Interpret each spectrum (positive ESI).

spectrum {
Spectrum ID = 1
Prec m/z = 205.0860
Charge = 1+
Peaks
107.049 | 10 "C7H7O+ loss of C5H6O2" / 117.070 | 5 "C9H9+ loss of C3H4O3" / 119.086 | 4 "C9H11+ loss of C3H2O3"
159.117 | 56 / 163.076 | 100 "C10H11O2+ loss of C2H2O" / 177.091 | 11 "C11H13O2+ loss of CO"
188.071 | 8
}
Composition C12H13O3+; not identified further. Elutes at 2.3 min.

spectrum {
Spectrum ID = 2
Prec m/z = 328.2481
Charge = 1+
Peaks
144.102 | 2 "C7H14NO2+" / 149.133 | 3 "C11H17+" / 167.143 | 4 "C11H19O+"
226.886 | 2 / 269.175 | 27 "C15H25O4+ loss of C3H9N" / 283.263 | 2
328.249 | 100 "C18H34NO4+ (precursor)"
}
Composition C18H34NO4+; not identified further. Likely class: Fatty Acyls. Elutes at 3.4 min.

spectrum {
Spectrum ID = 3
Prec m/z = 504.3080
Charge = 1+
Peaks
95.085 | 4 / 216.063 | 4 / 289.253 | 4 "C20H33O+"
332.295 | 10 "C22H38NO+" / 363.290 | 100 "C23H39O3+" / 445.272 | 9 "C23H42O6P+ loss of C2H5NO"
467.388 | 5 / 485.400 | 4
}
Level 3: LPE 20:3 | C25H46NO7P | [M+H]+. Double-bond position and branching are not determined. Elutes at 7.5 min.

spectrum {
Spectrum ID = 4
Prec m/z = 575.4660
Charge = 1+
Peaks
95.085 | 8 "C7H11+" / 97.101 | 21 "C7H13+" / 107.086 | 7 "C8H11+"
109.101 | 8 "C8H13+" / 121.101 | 5 "C9H13+" / 123.117 | 7 "C9H15+"
125.096 | 41 "C8H13O+" / 153.091 | 5 "C9H13O2+" / 171.102 | 39 "C9H15O3+"
189.113 | 9 "C9H17O4+" / 265.216 | 5 "C17H29O2+" / 277.216 | 7 "C18H29O2+"
279.232 | 12 "C18H31O2+" / 291.232 | 7 "C19H31O2+" / 305.247 | 5 "C20H33O2+"
319.263 | 5 "C21H35O2+" / 387.362 | 27 "C27H47O+" / 389.342 | 16 "C26H45O2+"
401.376 | 5 / 403.357 | 15 "C27H47O2+" / 441.373 | 7 "C30H49O2+"
443.352 | 8 "C29H47O3+" / 459.385 | 6 / 461.362 | 26 "C29H49O4+"
521.436 | 17 "C36H57O2+ loss of 3 H2O" / 539.446 | 40 "C36H59O3+ loss of 2 H2O" / 557.456 | 100 "C36H61O4+ loss of H2O"
575.465 | 88 "C36H63O5+ (precursor)"
}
Composition C36H63O5+; not identified further. Elutes at 9.0 min.

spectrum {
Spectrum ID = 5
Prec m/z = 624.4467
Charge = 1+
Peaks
141.018 | 7 "C6H5O4+" / 165.091 | 100 "C10H13O2+" / 431.390 | 17 "C29H51O2+"
}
Ion C35H62NO8+, likely [M+NH4]+ of C35H58O8; structure open. Elutes at 9.7 min.
Structure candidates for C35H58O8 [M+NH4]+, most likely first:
Cc1c(C)c2c(c(C)c1OC1OC(C(=O)O)C(O)C(O)C1O)CCC(C)(CCCC(C)CCCC(C)CCCC(C)C)O2 (in silico): 21%
not listed: 79%

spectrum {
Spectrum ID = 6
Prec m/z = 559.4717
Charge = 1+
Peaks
95.085 | 1 "C7H11+" / 97.101 | 1 "C7H13+" / 109.101 | 1 "C8H13+"
123.117 | 1 "C9H15+" / 133.101 | 1 "C10H13+" / 175.148 | 1 "C13H19+"
263.201 | 1 "C17H27O2+" / 265.216 | 1 "C17H29O2+" / 277.216 | 2 "C18H29O2+"
279.232 | 2 "C18H31O2+" / 291.232 | 2 "C19H31O2+" / 293.248 | 1 "C19H33O2+"
305.248 | 3 "C20H33O2+" / 319.263 | 2 "C21H35O2+" / 333.279 | 2 "C22H37O2+"
375.325 | 1 "C25H43O2+" / 389.342 | 2 "C26H45O2+" / 403.357 | 2 "C27H47O2+"
417.373 | 3 "C28H49O2+" / 431.388 | 2 "C29H51O2+" / 433.333 | 1 "C27H45O4+"
447.347 | 3 "C28H47O4+" / 461.363 | 2 "C29H49O4+ loss of C7H14" / 475.378 | 2 "C30H51O4+ loss of C6H12"
489.395 | 1 "C31H53O4+ loss of C5H10" / 523.451 | 5 "C36H59O2+ loss of 2 H2O" / 541.461 | 11 "C36H61O3+ loss of H2O"
559.472 | 100 "C36H63O4+ (precursor)"
}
Composition C36H63O4+; not identified further. Elutes at 10.0 min.

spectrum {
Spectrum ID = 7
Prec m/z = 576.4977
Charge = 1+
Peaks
95.085 | 44 "C7H11+" / 109.101 | 20 "C8H13+" / 123.117 | 24 "C9H15+"
133.136 | 6 / 135.117 | 12 "C10H15+" / 137.133 | 22 "C10H17+"
141.997 | 7 / 149.133 | 10 "C11H17+" / 173.133 | 11 "C13H17+"
209.154 | 9 "C13H21O2+" / 220.756 | 8 / 223.168 | 9
235.035 | 9 / 261.222 | 12 "C18H29O+" / 279.232 | 100 "C18H31O2+"
300.984 | 8 / 416.232 | 7 / 464.326 | 9
548.588 | 7 / 558.454 | 11 / 559.474 | 39 "C36H63O4+ loss of NH3"
}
Ion C36H66NO4+, likely [M+NH4]+ of C36H62O4; structure open. Elutes at 11.8 min.
Structure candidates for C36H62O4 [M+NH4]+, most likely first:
FAHFA 18:2/18:2, CCCCCC=CCC=CCCCCCCCC(=O)OC(C=CCC=CCCCCC)CCCCCCC(=O)O: 7%
CCCCCC=CCC=CCCCCCCCC(=O)OC(C=CC=CCCCCCCCC(=O)O)CCCCC: 6%
CCCCCC=CCC=CCCCCCCCC(=O)OC(CC=CCC=CCCCCCCCC(=O)O)CCC: 6%
CCCCCC=CCC=CCCCCCCCC(=O)OC(CCCCCCC=CCC=CCCCCC)C(=O)O: 5%
CCC=CCC=CCC=CCCCCCCCC(=O)OC(CC=CCCCCCCCC(=O)O)CCCCCC (in silico): 3%
not listed: 73%

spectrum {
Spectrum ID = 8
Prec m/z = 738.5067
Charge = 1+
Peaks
91.054 | 7 "C7H7+" / 93.070 | 5 "C7H9+" / 95.085 | 10 "C7H11+"
105.070 | 5 "C8H9+" / 107.086 | 3 / 109.101 | 8 "C8H13+"
117.070 | 6 "C9H9+" / 119.086 | 7 "C9H11+" / 121.101 | 4
123.117 | 4 / 131.086 | 9 "C10H11+" / 133.101 | 5 "C10H13+"
145.101 | 6 "C11H13+" / 159.117 | 5 "C12H15+" / 201.164 | 7 "C15H21+"
239.237 | 8 "C16H31O+" / 282.280 | 4 / 313.274 | 77 "C19H37O3+"
328.264 | 7 "C22H34NO+" / 359.258 | 3 / 367.284 | 5 "C22H39O4+"
597.488 | 100 "C39H65O4+"
}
Fragments are those of a phosphatidylethanolamine. Mass fits PE 36:5, C41H72NO8P, as [M+H]+. Sum composition; the individual chains are not resolved. Elutes at 17.8 min.

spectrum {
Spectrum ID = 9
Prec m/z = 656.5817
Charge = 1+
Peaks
95.085 | 8 "C7H11+" / 109.101 | 6 "C8H13+" / 123.117 | 4 "C9H15+"
239.237 | 13 "C16H31O+" / 383.316 | 100 "C23H43O4+" / 551.504 | 34 "C35H67O4+"
}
Ion C39H78NO6+, likely [M+NH4]+ of C39H74O6; structure open. Elutes at 24.6 min.

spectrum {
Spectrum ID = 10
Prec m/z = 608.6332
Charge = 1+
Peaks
95.085 | 4 "C7H11+" / 97.101 | 4 "C7H13+" / 109.101 | 3 "C8H13+"
268.300 | 100 "C18H38N+" / 286.311 | 12 "C18H40NO+" / 340.358 | 30 "C22H46NO+"
590.624 | 44 "C40H80NO+ loss of H2O" / 608.628 | 7 "C40H82NO2+ (precursor)"
}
Level 3: related to Cer 40:0;O2, with -O (-15.9949 Da). So [M+H]+ of C40H81NO2. Reads as one oxygen fewer (a deoxy form). The link is tentative. Elutes at 25.2 min.

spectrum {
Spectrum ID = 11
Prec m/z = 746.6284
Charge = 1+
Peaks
95.085 | 6 "C7H11+" / 109.101 | 5 "C8H13+" / 119.086 | 3
123.117 | 3 / 161.133 | 75 "C12H17+" / 211.206 | 7 "C14H27O+"
239.237 | 6 "C16H31O+" / 473.363 | 37 "C30H49O4+" / 501.395 | 30 "C32H53O4+"
523.473 | 100 "C33H63O4+"
}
Ion C46H84NO6+, likely [M+NH4]+ of C46H80O6; structure open. Elutes at 25.3 min.
Structure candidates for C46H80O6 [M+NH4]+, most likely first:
CCCCCCCCCCCCCCCC(=O)OCC(COC(=O)CCCCCCCCCCCCC)OC(=O)C(C)c1ccc(CC(C)C)cc1 (in silico): 15%
CCCCCCCCCCCCCCCC(=O)OCC(COC(=O)C(C)c1ccc(CC(C)C)cc1)OC(=O)CCCCCCCCCCCCC (in silico): 4%
not listed: 81%

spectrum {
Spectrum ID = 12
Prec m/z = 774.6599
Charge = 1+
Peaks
95.085 | 7 "C7H11+" / 109.101 | 6 "C8H13+" / 119.086 | 4 "C9H11+"
123.117 | 4 / 161.133 | 88 "C12H17+" / 162.136 | 6
239.237 | 13 "C16H31O+" / 313.275 | 3 / 501.395 | 72 "C32H53O4+"
502.398 | 17 / 551.504 | 100 "C35H67O4+" / 552.508 | 27
}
Ion C48H88NO6+, likely [M+NH4]+ of C48H84O6; structure open. Elutes at 26.0 min.
Structure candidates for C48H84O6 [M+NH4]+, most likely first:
CCCCCCCCCCCCCCCC(=O)OCC(COC(=O)CCCCCCCCCCCCCCC)OC(=O)C(C)c1ccc(CC(C)C)cc1: 30%
CCCCCCCCCCCCCCCC(=O)OCC(COC(=O)C(C)c1ccc(CC(C)C)cc1)OC(=O)CCCCCCCCCCCCCCC (in silico): 3%
not listed: 67%

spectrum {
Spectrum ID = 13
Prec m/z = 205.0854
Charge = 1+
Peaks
91.054 | 16 "C7H7+" / 93.070 | 93 "C7H9+" / 95.085 | 27
107.085 | 100 "C8H11+ loss of C4H2O3" / 109.101 | 21 / 121.101 | 79 "C9H13+ loss of C3O3"
123.117 | 18 / 135.117 | 56 / 149.132 | 71
163.889 | 9 / 205.087 | 13 "C12H13O3+ (precursor)"
}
Composition C12H13O3+; not identified further. Elutes at 29.1 min.

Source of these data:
Source: Homo sapiens
Mass spectrometer: LTQ Velos ETD
Method: LC-MS/MS lipidomics positive mode
Material: blood plasma
Clinical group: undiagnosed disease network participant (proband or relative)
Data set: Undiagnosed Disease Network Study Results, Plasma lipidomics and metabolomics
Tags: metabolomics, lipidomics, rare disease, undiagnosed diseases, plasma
